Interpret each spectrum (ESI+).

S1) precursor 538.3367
87.0436 5 C4H7O2+
106.0531 5
111.1180 7 C8H15+
123.0451 60 C7H7O2+
124.0500 10
137.0581 6
141.0180 4 C6H5O4+
149.0573 9
159.0338 8
163.0762 32 C10H11O2+
164.0794 7
177.0917 16 C11H13O2+
187.0259 5
189.0907 7 C12H13O2+
208.9953 4
219.1162 5 C17H15+
245.0507 6
247.1738 7
262.9193 4
263.0583 9
263.1977 5
264.1370 5 C18H18NO+
264.2000 7
267.1112 5
274.1941 6
281.7855 5
297.0981 4 C14H17O7+
345.1982 5
345.2809 100 C23H37O2+ loss of C6H11NO6
346.2818 21
347.2479 6
357.2263 7 C19H33O6+ loss of C10H15NO2
369.2820 6 C25H37O2+ loss of C4H11NO6
441.3148 5
464.3654 5
485.3088 7 C26H45O8+ loss of C3H3N
Which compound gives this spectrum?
Composition C29H48NO8+; not identified further. This ion alone may not settle the call. (p = 0.90). RT = 379 s

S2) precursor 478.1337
85.0292 5 C4H5O2+
128.9898 3
136.0732 3
151.0775 3
159.0272 5
187.0954 4 C9H15O4+
187.1471 4
193.0873 4 C11H13O3+
196.0745 2
197.1415 2
201.0709 3
213.0903 4 C14H13O2+
214.0822 6
222.0282 3
228.1036 7 C14H14NO2+
231.9922 2
237.0974 3
242.0831 5 C14H12NO3+
255.1134 4
256.0997 28
257.0982 6 C19H13O+
258.1139 4 C15H16NO3+
274.1094 7 C15H16NO4+
284.0897 10
285.0877 4
299.1396 8
302.1020 100 C16H16NO5+ loss of C6H8O6
303.1033 29
304.0540 3
346.0183 3
352.9819 3
436.0413 3
442.1000 3
451.2370 3
476.0669 3
478.1364 35 C22H24NO11+ precursor
What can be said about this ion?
Composition C22H24NO11+; not identified further. (p = 0.94). RT = 176 s

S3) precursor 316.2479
82.9448 2
85.0280 33 C4H5O2+
93.0682 2
96.0435 2 C5H6NO+
105.0313 2
144.1370 2
149.0602 43 C9H9O2+ loss of C8H25NO2
150.0615 6
155.1042 2
155.1417 2
156.1389 2 C9H18NO+ loss of C8H16O3
175.9797 1
187.0762 3
189.0182 2
190.0439 2
194.0655 2
212.0645 1
213.0858 2
255.2132 1
257.1794 5
258.1685 1
275.1628 3
275.8863 3
279.1518 1
279.2155 1
294.1465 2
297.1339 2
298.2974 1
303.0574 2
305.0217 2
308.0344 1
314.2281 5
316.2495 100 C17H34NO4+ precursor
What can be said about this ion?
Composition C17H34NO4+; not identified further. Likely class: Fatty Acyls. (p = 0.97). RT = 259 s

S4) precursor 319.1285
130.0667 3
132.0804 4 C9H10N+ loss of C7H9NO5
136.0757 5 C8H10NO+ loss of C8H9NO4
137.0791 3
160.0349 3
162.0554 6 C9H8NO2+ loss of C7H11NO3
166.0485 6
167.0725 3
172.1113 4
174.9884 3
184.0639 4
185.0712 7 C11H9N2O+ loss of C5H10O4
188.0715 12 C11H10NO2+ loss of C5H9NO3
189.0752 4
194.0849 4
213.0765 5 C10H13O5+ loss of C6H6N2
213.1111 4
214.0847 13 C13H12NO2+ loss of C3H7NO3
215.0536 4
227.1185 5 C14H15N2O+ loss of C2H4O4
228.0984 13
229.0984 3
229.1198 3
255.1148 11 C15H15N2O2+ loss of CH2O2 + H2O
256.0981 50 C15H14NO3+ loss of CH5NO2
257.0986 9
273.1267 6
274.1113 15
275.1096 3
284.0921 35 C16H14NO4+ loss of H2O + NH3
285.0989 5
299.1495 6
302.1030 100 C16H16NO5+ loss of NH3
303.1089 14
304.1107 3
319.1280 71 C16H19N2O5+ precursor
What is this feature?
Composition C16H19N2O5+; not identified further. (p = 0.98). RT = 191 s

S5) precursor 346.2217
85.0277 12 C4H5O2+
95.0778 7
103.0509 5
110.0610 6 C6H8NO+
121.1029 10
139.1080 13
144.1031 6 C7H14NO2+
159.0816 5 C11H11O+ loss of C6H21NO5
164.0571 4
203.1288 23 C10H19O4+ loss of C7H13NO2
204.1330 5
221.0880 5
233.0757 5
233.1195 8
239.1798 4
240.1447 4 C9H22NO6+ loss of C8H10
242.1463 4
250.0394 5
259.0094 7
270.0911 4
270.9347 5
279.9935 5
283.2671 5
287.1523 4
288.1227 5
295.1699 5
303.1844 4
310.2147 4
326.1073 4
327.6771 4
329.1496 5
329.1876 5
330.2174 10
338.0016 5
340.7368 6
346.2203 100 C17H32NO6+ precursor
Best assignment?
acylcarnitine; CAR 10:1;O2; C17H31NO6; [M+H]+. RT = 178 s

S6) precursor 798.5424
104.1015 2
184.0710 4
186.0700 4
254.2462 3
266.2832 9 C18H36N+
278.2515 3
284.2960 4 C18H38NO+
294.2799 5 C19H36NO+
308.3001 7
309.2987 4
312.2894 11 C19H38NO2+
326.3061 11 C20H40NO2+
354.8792 3
389.1934 3
407.8296 3
423.2711 3
432.7492 3
487.0432 3
498.2725 3
520.5120 15 C34H66NO2+
537.4957 3
538.5189 100 C34H68NO3+
538.5857 3
539.3386 3
539.5210 42
539.6175 3
540.5298 6
556.5731 3
616.0432 3
623.3371 3
644.0061 3
702.0500 3
718.8674 3
739.5994 3
795.5353 6
798.5537 9
What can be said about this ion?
Ion C40H81NO12P+, likely [M+H]+ of C40H80NO12P; structure open. Likely class: Sphingolipids. (p = 0.93). RT = 386 s

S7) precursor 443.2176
85.0266 7
105.0667 6 C3H9N2O2+
115.0545 5 C9H7+
117.0321 7
134.0336 12
140.1100 9
145.0261 16
147.1040 6
149.0576 5
158.9352 6
169.0825 6 C4H13N2O5+
177.0555 100 C10H9O3+
179.0522 7
180.1059 8
199.0782 9
201.0999 6
207.0497 7
234.0751 5 C12H12NO4+
238.9563 6
250.1402 15
267.1416 11
267.1771 18
267.9892 8
269.1988 5
270.0190 6
282.0258 5
290.1419 6
294.1588 6
301.1525 7
330.1776 5
334.8779 12
336.0843 5
341.2187 8
343.2218 9
411.6828 7
443.2137 36 C24H31N2O6+ precursor
What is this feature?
Composition C24H31N2O6+; not identified further. (p = 0.95). RT = 199 s

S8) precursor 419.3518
85.0638 17 C5H9O+
93.0693 7 C7H9+
95.0834 10
109.1031 9
121.0993 13
135.1158 13 C10H15+
143.1040 12
145.1008 10 C11H13+
147.1161 10 C11H15+
149.1295 12
159.1156 10 C12H15+
161.1287 8
163.1539 9
173.1320 14 C13H17+
187.1482 17 C14H19+
189.1651 23 C14H21+
201.1646 8 C15H21+
213.1609 11
214.1625 7
215.1801 18 C16H23+
241.1912 16
257.2251 9 C19H29+ loss of C8H18O3
283.2380 16
297.2617 13
298.2523 7
301.2516 9 C21H33O+ loss of C6H14O2
365.3283 14
366.3148 7
383.3292 100 C27H43O+ loss of 2 H2O
384.3373 27
385.3224 8
401.2933 15
401.3412 63 C27H45O2+ loss of H2O
402.3442 20
403.3595 10
417.2691 7
What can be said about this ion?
Composition C27H47O3+; not identified further. Likely class: Steroids and steroid derivatives. (p = 1.00). RT = 310 s

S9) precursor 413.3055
85.0300 9
91.0590 5
114.0615 6
121.1036 8
133.0666 16
141.0891 5
143.9498 4
155.0267 5
157.1023 8 C12H13+
159.1210 7
169.0892 6
173.1047 5
174.1348 4
189.1619 4
199.1585 5
213.1618 14
217.1832 4
241.1905 5
247.1570 5
254.1928 5
281.1388 6
295.2395 4
331.9394 5
342.1575 4
355.1869 5
379.0984 4
381.9886 5
385.4232 4
393.1576 4
395.2929 100 C27H39O2+ loss of H2O
396.2968 23
397.3102 4
398.3201 5
411.1861 7
411.2804 5
413.3104 19
What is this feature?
Composition C27H41O3+; not identified further. Likely class: Steroids and steroid derivatives. (p = 0.96). RT = 321 s

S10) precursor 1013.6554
86.0954 5 C5H12N+
104.1072 28 C5H14NO+
105.1097 12
146.9810 6
184.0766 6 C12H10NO+
248.1394 6
277.8675 7
314.2799 7
325.1660 5
356.0954 6
415.2307 5
437.1893 6
454.6622 7
459.1808 7
459.2506 78
460.2474 15
496.3509 12
510.3513 6
515.8226 6
518.2714 13
518.3199 100
519.3300 49
520.3224 19
559.2220 6
570.2627 5
574.2551 6
648.3364 5
685.6388 6
745.1797 7
762.3649 6
763.4681 6
808.4772 5
849.0252 6
897.5533 7
1010.6472 6
1013.6547 28 C48H100N2NaO14P2+ precursor
What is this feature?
Composition C48H100N2NaO14P2+; not identified further. This ion alone may not settle the call. (p = 0.94). RT = 368 s

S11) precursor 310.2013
79.0537 3 C6H7+
85.0272 19 C4H5O2+
90.9722 2
122.0993 2
123.1187 3
125.0592 2 C7H9O2+ loss of C10H19NO2
133.0858 2
147.1138 2
148.0548 4
149.0949 4
157.0291 4
162.1114 2 C7H16NO3+ loss of C10H12O
167.1062 20 C10H15O2+ loss of C7H13NO2
174.0467 3
193.0096 3
193.1326 3
209.0025 2
212.1149 3
232.9932 2
233.0904 2
234.1134 3
249.1130 2
250.9174 3
251.1273 21 C14H19O4+ loss of C3H9N
252.0626 3
252.1274 4
256.9935 3
266.1861 2
284.7614 2
290.0815 2
297.1954 2
299.1297 2
304.0493 2
308.1404 3
308.1859 2
310.2033 100 C17H28NO4+ precursor
Annotation?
Composition C17H28NO4+; not identified further. Likely class: Fatty Acyls. (p = 0.91). RT = 202 s

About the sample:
Source: Homo sapiens
Acquired on: impact
Extract: ethanol-water (9:1)
Time: day 18
Method: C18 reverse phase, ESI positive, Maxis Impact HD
Clinical group: healthy
Material: feces
Title: Malawi Legume Study
Tags: Stool, metabolomics
MassIVE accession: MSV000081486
